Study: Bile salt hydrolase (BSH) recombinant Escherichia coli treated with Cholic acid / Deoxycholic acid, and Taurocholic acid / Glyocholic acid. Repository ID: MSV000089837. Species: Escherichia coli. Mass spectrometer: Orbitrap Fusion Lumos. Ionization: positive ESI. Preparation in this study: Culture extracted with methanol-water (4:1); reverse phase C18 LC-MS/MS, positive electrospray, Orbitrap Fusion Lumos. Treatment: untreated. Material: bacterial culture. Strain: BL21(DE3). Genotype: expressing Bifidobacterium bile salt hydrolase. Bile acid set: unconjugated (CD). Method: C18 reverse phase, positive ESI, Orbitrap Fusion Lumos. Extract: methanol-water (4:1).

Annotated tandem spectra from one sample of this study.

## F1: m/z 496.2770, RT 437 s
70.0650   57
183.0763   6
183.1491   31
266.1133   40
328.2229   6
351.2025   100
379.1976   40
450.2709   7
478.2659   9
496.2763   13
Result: Likely formula C23H37N5O7 ([M+H]+, ion C23H38N5O7+). Estimated probability 0.93.
Peak assignments: 70.0650 C4H8N+; 183.0763 C8H11N2O3+; 183.1491 C10H19N2O+; 266.1133 C12H16N3O4+; 328.2229 C16H30N3O4+; 351.2025 C17H27N4O4+; 379.1976 C18H27N4O5+; 450.2709 C22H36N5O5+ loss of CH2O2; 478.2659 C23H36N5O6+ loss of H2O; 496.2763 C23H38N5O7+ precursor
Ranked candidates for C23H37N5O7 [M+H]+: CCC(C)C(NC(=O)C1CCCN1C(=O)CNC(=O)C1CCC(=O)N1)C(=O)NC(C(=O)O)C(C)C (in silico): 0.08; CC(C)CC(NC(=O)C1CCCN1C(=O)CNC(=O)C1CCC(=O)N1)C(=O)NC(C(=O)O)C(C)C (in silico): 0.06; not listed: 0.86

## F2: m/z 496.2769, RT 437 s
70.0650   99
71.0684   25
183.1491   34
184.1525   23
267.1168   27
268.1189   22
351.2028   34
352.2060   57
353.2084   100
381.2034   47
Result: Likely formula C23H37N5O7 ([M+H]+, ion C23H38N5O7+). Estimated probability 0.98.
Peak assignments: 70.0650 C4H8N+; 183.1491 C10H19N2O+; 268.1189 C14H14N5O+; 351.2028 C17H27N4O4+; 353.2084 C21H27N3O2+•; 381.2034 C22H27N3O3+•

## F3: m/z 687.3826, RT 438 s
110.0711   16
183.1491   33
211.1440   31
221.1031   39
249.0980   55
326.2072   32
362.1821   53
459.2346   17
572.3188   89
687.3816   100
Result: Likely formula C33H50N8O8 ([M+H]+, ion C33H51N8O8+). Estimated probability 0.97.
Peak assignments: 110.0711 C5H8N3+; 183.1491 C10H19N2O+; 211.1440 C11H19N2O2+; 221.1031 C10H13N4O2+; 249.0980 C11H13N4O3+; 326.2072 C16H28N3O4+; 362.1821 C17H24N5O4+; 459.2346 C22H31N6O5+; 572.3188 C28H42N7O6+; 687.3816 C33H51N8O8+ precursor
Ranked candidates for C33H50N8O8 [M+H]+: CC(C)CC(NC(=O)C1CCCN1C(=O)C(CC(C)C)NC(=O)C(Cc1cnc[nH]1)NC(=O)C1CCC(=O)N1)C(=O)N1CCCC1C(=O)O (in silico): 0.07; CCC(C)C(NC(=O)C1CCCN1C(=O)C(CC(C)C)NC(=O)C(Cc1cnc[nH]1)NC(=O)C1CCC(=O)N1)C(=O)N1CCCC1C(=O)O (in silico): 0.05; not listed: 0.88
